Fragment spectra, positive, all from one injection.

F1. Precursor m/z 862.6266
56.0500 10
57.0704 11
60.0450 12
67.0547 13
81.0701 14
82.0654 21 C5H8N+
85.0287 12 C4H5O2+
93.0700 10 C7H9+
95.0855 15 C7H11+
252.2687 117 C17H34N+
256.2635 20 C16H34NO+
264.2687 1000 C18H34N+
265.2721 68
282.2790 89 C18H36NO+
502.5011 25 C34H64NO+
520.5090 104 C34H66NO2+
521.5128 11
Which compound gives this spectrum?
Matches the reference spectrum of Hex2Cer 18:1;O2/16:0: C46H87NO13, ion [M+H]+. Double-bond positions are not determined. Compound class: dihexosylceramide. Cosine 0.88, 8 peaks. Eluted at 391 s.

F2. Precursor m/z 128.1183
58.0657 46 C3H8N+ (loss of C3H6N2)
59.0609 135 C2H7N2+ (loss of C4H7N)
60.0449 61
70.0655 367 C4H8N+ (loss of C2H6N2)
81.0450 22
82.0655 39
83.0606 132 C4H7N2+ (loss of C2H7N)
84.0447 134
84.0809 60 C5H10N+ (loss of CH4N2)
85.0400 24
85.0761 153 C4H9N2+ (loss of C2H5N)
86.0602 57
86.0966 146 C5H12N+ (loss of CH2N2)
87.0553 23
87.0918 52 C4H11N2+ (loss of C2H3N)
111.0918 1000 C6H11N2+ (loss of NH3)
112.0951 24
128.1182 76 C6H14N3+ precursor
Which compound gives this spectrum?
Composition C6H14N3+; not identified further. Confidence 1.00. Eluted at 393 s.
Candidates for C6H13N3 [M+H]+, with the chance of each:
  2-(2-methyl-4,5-dihydroimidazol-1-yl)ethanamine, CC1=NCCN1CCN (0.10)
  something else (0.90)

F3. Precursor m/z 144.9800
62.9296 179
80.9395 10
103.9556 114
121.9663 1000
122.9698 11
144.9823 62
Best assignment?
Not annotated. Eluted at 397 s.

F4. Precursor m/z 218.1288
53.9438 11
56.0501 1000 C3H6N+
58.0658 26 C3H8N+
62.9823 14
70.0656 55 C4H8N+
76.0030 12
83.0607 13 C4H7N2+
97.0761 205 C5H9N2+
99.0918 45
125.0710 63
143.0607 59
159.0919 54 C10H11N2+ (loss of C2H5NO)
187.0868 21
218.1262 109
Best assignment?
Neutral formula C12H15N3O ([M+H]+); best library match Noramidopyrine, SMILES CNc1c(C)n(C)n(-c2ccccc2)c1=O. (Organoheterocyclic compounds / Azoles). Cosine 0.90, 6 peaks. Eluted at 399 s.

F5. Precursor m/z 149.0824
58.0656 34
64.9276 41
66.0343 27
67.0295 1000 C3H3N2+ (loss of C4H6N2)
91.0544 261
105.0701 362
106.0733 64
107.0605 59 C6H7N2+ (loss of CH2N2)
108.0558 22
108.0685 88
109.0763 55 C6H9N2+ (loss of CN2)
122.0601 17
122.0712 24
123.9645 46
124.9684 66
132.0448 24
133.0282 18
149.0823 88 C7H9N4+ precursor
Annotation?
Composition C7H9N4+; not identified further. Confidence 1.00. Eluted at 399 s.
Candidates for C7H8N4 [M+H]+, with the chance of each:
  (2,6-dimethylpyrimidin-4-yl)cyanamide, Cc1cc(NC#N)nc(C)n1 (0.44)
  (4,6-Dimethylpyrimidin-2-yl)cyanamide, Cc1cc(C)nc(NC#N)n1 (0.12)
  5,7-dimethyl-[1,2,4]triazolo[1,5-a]pyrimidine, Cc1cc(C)n2ncnc2n1 (0.09)
  something else (0.35)

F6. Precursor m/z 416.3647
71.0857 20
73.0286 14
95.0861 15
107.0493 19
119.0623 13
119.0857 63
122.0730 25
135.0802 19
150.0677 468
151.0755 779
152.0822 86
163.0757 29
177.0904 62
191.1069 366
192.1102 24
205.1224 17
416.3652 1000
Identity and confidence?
No annotation. Eluted at 408 s.

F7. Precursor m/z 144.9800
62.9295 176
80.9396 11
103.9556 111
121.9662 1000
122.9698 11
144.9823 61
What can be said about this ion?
No confident match or formula. Eluted at 408 s.

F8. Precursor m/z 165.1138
81.0447 35
83.0606 274 C4H7N2+ (loss of C4H6N2)
91.0544 27
95.0607 61 C5H7N2+ (loss of C3H6N2)
96.0447 30
107.0605 67 C6H7N2+ (loss of C2H6N2)
119.0860 55
120.0811 273
122.0714 885 C6H8N3+ (loss of C2H5N)
123.0663 87 C5H7N4+ (loss of C3H6)
124.0871 1000 C6H10N3+ (loss of C2H3N)
125.0712 56
125.0823 201 C5H9N4+ (loss of C3H4)
137.0965 27
138.1026 59 C7H12N3+ (loss of HCN)
147.0444 108
148.0869 140 C8H10N3+ (loss of NH3)
165.1138 266 C8H13N4+ precursor
Which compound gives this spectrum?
Composition C8H13N4+; not identified further. Confidence 1.00. Eluted at 419 s.

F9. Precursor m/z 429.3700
57.0705 100 C4H9+
71.0859 74 C5H11+
81.0701 35
85.1014 50 C6H13+
95.0854 40 C7H11+
109.1015 33
149.0964 74 C10H13O+
163.1120 153 C11H15O+
164.0835 174 C10H12O2+•
165.0913 1000 C10H13O2+
166.0946 33
175.1125 52 C12H15O+
177.0910 80 C11H13O2+
191.1068 109 C12H15O2+
205.1228 139 C13H17O2+
219.1381 59 C14H19O2+
225.0336 39
429.3734 214 C29H49O2+ precursor
What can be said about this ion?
Composition C29H49O2+; not identified further. Likely class: Prenol lipids. Confidence 0.98. Eluted at 427 s.
Candidates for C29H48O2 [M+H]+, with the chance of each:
  Cc1c(C)c2c(c(C)c1O)CCC(C)(C=CCC(C)CCCC(C)CCCC(C)C)O2 (0.26)
  something else (0.74)

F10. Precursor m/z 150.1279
58.0657 141 C3H8N+ (loss of C7H8)
67.0296 504
68.0329 35
68.0499 32
91.0544 966 C7H7+ (loss of C3H9N)
92.0578 31
105.0700 34
106.0733 40
106.9985 25
107.0605 32
108.0682 54
108.9043 35
109.0763 81
110.0715 38
111.0793 38
122.0601 49
132.0446 29
150.1281 1000 C10H16N+ precursor
Identity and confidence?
Composition C10H16N+; not identified further. Likely class: Benzene and substituted derivatives. Confidence 1.00. Eluted at 430 s.

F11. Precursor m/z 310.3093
55.0549 86 C4H7+
57.0704 167 C4H9+
60.0449 198 C2H6NO+
69.0703 325 C5H9+
71.0861 76 C5H11+
77.0111 36
83.0858 319 C6H11+
85.0286 250
85.1012 123 C6H13+
90.9766 47
97.1013 235 C7H13+
106.9506 147
111.1172 172 C8H15+
130.0501 150
268.2998 416 C18H38N+ (loss of C2H2O)
269.0896 61
270.2786 50 C17H36NO+ (loss of C3H4)
310.3092 1000 C20H40NO+ precursor
Which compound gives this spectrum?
Composition C20H40NO+; not identified further. Possibly formed in the source. Confidence 1.00. Eluted at 433 s.

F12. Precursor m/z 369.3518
69.0703 186 C5H9+
81.0702 383 C6H9+
83.0858 240 C6H11+
95.0857 479 C7H11+
97.1015 205 C7H13+
105.0701 155 C8H9+
107.0856 226 C8H11+
109.1014 496 C8H13+
119.0858 203 C9H11+
121.1014 190 C9H13+
123.1171 231 C9H15+
133.1013 181 C10H13+
135.1169 451 C10H15+
147.1171 753 C11H15+
149.1326 250 C11H17+
161.1328 635 C12H17+
175.1482 235 C13H19+
369.3520 1000 C27H45+ precursor
Annotation?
Composition C27H45+; not identified further. Likely class: Steroids and steroid derivatives. Confidence 1.00. Eluted at 441 s.

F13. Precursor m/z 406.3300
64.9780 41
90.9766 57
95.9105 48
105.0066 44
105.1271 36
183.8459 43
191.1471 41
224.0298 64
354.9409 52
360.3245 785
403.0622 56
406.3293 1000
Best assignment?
Unknown. Eluted at 443 s.

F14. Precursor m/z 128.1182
58.0658 45 C3H8N+ (loss of C3H6N2)
59.0609 105 C2H7N2+ (loss of C4H7N)
60.0449 54
70.0655 278 C4H8N+ (loss of C2H6N2)
81.0449 22
82.0655 19
83.0606 84 C4H7N2+ (loss of C2H7N)
84.0445 74
84.0810 27
85.0399 21
85.0763 116 C4H9N2+ (loss of C2H5N)
86.0603 43
86.0967 82 C5H12N+ (loss of CH2N2)
87.0919 30
100.0868 19
111.0918 1000 C6H11N2+ (loss of NH3)
112.0954 33
128.1183 124 C6H14N3+ precursor
What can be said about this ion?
Composition C6H14N3+; not identified further. Confidence 1.00. Eluted at 454 s.
Candidates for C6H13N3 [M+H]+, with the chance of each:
  2-(2-methyl-4,5-dihydroimidazol-1-yl)ethanamine, CC1=NCCN1CCN (0.10)
  something else (0.90)

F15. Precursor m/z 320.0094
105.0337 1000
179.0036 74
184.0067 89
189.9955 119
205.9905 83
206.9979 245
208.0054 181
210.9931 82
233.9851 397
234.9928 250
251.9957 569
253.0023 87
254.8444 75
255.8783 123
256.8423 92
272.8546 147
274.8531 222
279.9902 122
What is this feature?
No annotation. Eluted at 474 s.

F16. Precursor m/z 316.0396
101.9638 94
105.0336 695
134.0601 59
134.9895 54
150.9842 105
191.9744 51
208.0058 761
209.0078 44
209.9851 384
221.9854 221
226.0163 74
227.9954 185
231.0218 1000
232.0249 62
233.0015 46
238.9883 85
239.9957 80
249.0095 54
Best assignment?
Unassigned. Eluted at 479 s.

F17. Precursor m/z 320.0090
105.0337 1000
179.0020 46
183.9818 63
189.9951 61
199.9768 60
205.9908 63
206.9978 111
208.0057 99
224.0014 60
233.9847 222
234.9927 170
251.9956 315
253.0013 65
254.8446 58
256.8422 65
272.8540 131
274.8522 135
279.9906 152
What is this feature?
Not annotated. Eluted at 484 s.

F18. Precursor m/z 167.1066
67.0546 207 C5H7+
79.0545 428 C6H7+ (loss of C4H8O2)
81.0701 121 C6H9+ (loss of C4H6O2)
93.0700 483 C7H9+ (loss of C3H6O2)
95.0492 121 C6H7O+ (loss of C4H8O)
97.0650 109 C6H9O+ (loss of C4H6O)
105.0700 143 C8H9+ (loss of C2H6O2)
107.0856 1000 C8H11+ (loss of C2H4O2)
109.0650 102 C7H9O+ (loss of C3H6O)
120.0810 163
121.0649 319 C8H9O+ (loss of C2H6O)
121.1013 662 C9H13+ (loss of CH2O2)
125.0599 139 C7H9O2+ (loss of C3H6)
131.0857 126 C10H11+ (loss of 2 H2O)
138.0551 240
139.0753 116 C8H11O2+ (loss of C2H4)
149.0963 453 C10H13O+ (loss of H2O)
167.1067 278 C10H15O2+ precursor
Annotation?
The ion is best explained as C10H15O2+. Eluted at 514 s.

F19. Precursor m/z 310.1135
60.0449 242 C2H6NO+
84.0446 103 C4H6NO+
103.0391 134 C4H7O3+
107.0856 102
112.0393 132 C5H6NO2+
121.0284 1000 C7H5O2+
123.0440 103 C7H7O2+
130.0499 317 C5H8NO3+
150.0549 221 C8H8NO2+
151.0388 262 C8H7O3+
167.0340 674 C8H7O4+
179.0336 260 C9H7O4+
196.0600 200 C9H10NO4+
197.0444 494 C9H9O5+
197.0804 105
214.0713 246 C9H12NO5+ (loss of C2H8O4)
232.0821 284 C9H14NO6+ (loss of C2H6O3)
274.0929 853 C11H16NO7+ (loss of 2 H2O)
Annotation?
Putatively N-acetylneuraminate (C11H19NO9, [M+H]+): CC(O)=NC1C(O)CC(O)(C(=O)O)OC1C(O)C(O)CO Could also be Aceneuramic acid (CC(=O)NC(C(O)CC(=O)C(=O)O)C(O)C(O)C(O)CO). Belongs to Organic oxygen compounds / Organooxygen compounds. Eluted at 518 s.

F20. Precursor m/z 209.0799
70.0655 82
90.0552 90
91.0543 145 C7H7+
105.0700 111 C8H9+
107.0856 83 C8H11+
121.1013 91 C9H13+ (loss of C2O4)
123.0442 205 C7H7O2+ (loss of C4H6O2)
131.0493 443 C9H7O+ (loss of C2H6O3)
135.0442 548 C8H7O2+ (loss of C3H6O2)
145.1014 109
147.0443 93 C9H7O2+ (loss of C2H6O2)
149.0599 1000 C9H9O2+ (loss of C2H4O2)
149.0960 98
163.1118 139
167.0705 97 C9H11O3+ (loss of C2H2O)
181.0979 112
191.0699 96 C11H11O3+ (loss of H2O)
191.1069 178
Best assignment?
Composition C11H13O4+; not identified further. Confidence 0.92. Eluted at 519 s.

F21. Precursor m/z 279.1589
81.0701 135 C6H9+
84.0445 64
91.0546 57 C7H7+
95.0856 120 C7H11+
99.0806 58 C6H11O+
105.0336 455 C7H5O+
107.0857 64 C8H11+
109.1015 56 C8H13+
133.1014 52 C10H13+
144.0656 337
145.1014 110 C11H13+
149.0238 335 C8H5O3+
151.0755 103 C9H11O2+
165.0914 1000 C10H13O2+
179.0701 46 C10H11O3+
181.0721 139
243.1381 51 C16H19O2+ (loss of 2 H2O)
261.1474 55
Identity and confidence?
Ion C16H23O4+, likely [M+H]+ of C16H22O4; structure open. Confidence 0.95. Eluted at 523 s.
Candidates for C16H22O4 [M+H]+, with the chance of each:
  alpha-Cehc, Cc1c(C)c2c(c(C)c1O)CCC(C)(CCC(=O)O)O2 (0.12)
  alpha-tocopheronolactone, Cc1c(C)c(O)c(CCC2(C)CCC(=O)O2)c(C)c1O (0.12)
  something else (0.76)

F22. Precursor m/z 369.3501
81.0702 385 C6H9+
83.0857 253 C6H11+
95.0854 476 C7H11+
97.1013 112 C7H13+
105.0702 134 C8H9+
109.1011 447 C8H13+
119.0856 118 C9H11+
121.1012 242 C9H13+
123.1169 322 C9H15+
133.1015 236 C10H13+
135.1168 492 C10H15+
147.1170 848 C11H15+
149.1326 128 C11H17+
161.1328 483 C12H17+
175.1483 136 C13H19+
203.1806 96 C15H23+
243.2102 121 C18H27+
369.3522 1000 C27H45+ precursor
Annotation?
Composition C27H45+; not identified further. Likely class: Steroids and steroid derivatives. Confidence 1.00. Eluted at 525 s.

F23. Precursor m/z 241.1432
67.0548 271 C5H7+
71.0859 281 C5H11+
81.0702 478 C6H9+
83.0858 479 C6H11+
91.0544 345 C7H7+
93.0700 371 C7H9+
95.0856 662 C7H11+
107.0856 343 C8H11+
109.1013 292 C8H13+
121.1013 375 C9H13+
130.0502 509
177.0914 387 C11H13O2+ (loss of C2H8O2)
177.1278 296 C12H17O+ (loss of CH2O2 + H2O)
181.0860 1000 C10H13O3+ (loss of C3H8O)
194.1046 313
205.1229 358 C13H17O2+ (loss of 2 H2O)
223.0969 337
223.1336 516 C13H19O3+ (loss of H2O)
Which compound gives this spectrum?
Ion C13H21O4+, likely [M+H]+ of C13H20O4; structure open. Confidence 0.81. Eluted at 528 s.

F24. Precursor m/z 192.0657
75.0265 29
91.0545 41 C7H7+
105.0702 38
107.0491 56 C7H7O+ (loss of C3H3NO2)
117.0701 40
128.1071 82
131.0690 47
131.0856 82
133.0649 197 C9H9O+ (loss of CHNO2)
133.1011 43
135.0442 35
145.1013 88
146.0602 1000 C9H8NO+ (loss of CH2O2)
146.0946 38
147.0637 38
147.0805 35
174.0553 47 C10H8NO2+ (loss of H2O)
192.0654 120 C10H10NO3+ precursor
Annotation?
Ion C10H10NO3+, likely [M+H]+ of C10H9NO3; structure open. Confidence 0.96. Eluted at 533 s.
Candidates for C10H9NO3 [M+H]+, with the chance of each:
  5-hydroxyindole-3-acetic acid, O=C(O)Cc1c[nH]c2ccc(O)cc12 (0.11)
  (2-oxo-2,3-dihydro-1H-indol-3-yl)acetic acid, O=C(O)CC1C(O)=Nc2ccccc21 (0.04)
  something else (0.85)

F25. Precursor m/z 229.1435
81.0701 475 C6H9+
84.0448 324
91.0544 793 C7H7+
93.0700 268 C7H9+
105.0700 332 C8H9+
107.0856 237 C8H11+
115.9641 711
119.0857 364 C9H11+
123.1167 307 C9H15+
133.1014 402 C10H13+ (loss of C2H8O4)
133.9747 273
147.1170 1000 C11H15+ (loss of CH6O4)
165.1277 420 C11H17O+ (loss of CH2O2 + H2O)
167.0703 379 C9H11O3+ (loss of C3H10O)
175.1124 294 C12H15O+ (loss of 3 H2O)
181.0971 472
193.1222 385 C12H17O2+ (loss of 2 H2O)
229.1440 598 C12H21O4+ precursor
What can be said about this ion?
Ion C12H21O4+, likely [M+H]+ of C12H20O4; structure open. Confidence 0.98. Eluted at 535 s.

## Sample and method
Species: Homo sapiens
MS platform: Q Exactive
Sample: method: C18 positive ESI, Q Exactive; clinical group: healthy; extract: methanol; material: urine
Data set: Amerindians UrbanizationGradient
MassIVE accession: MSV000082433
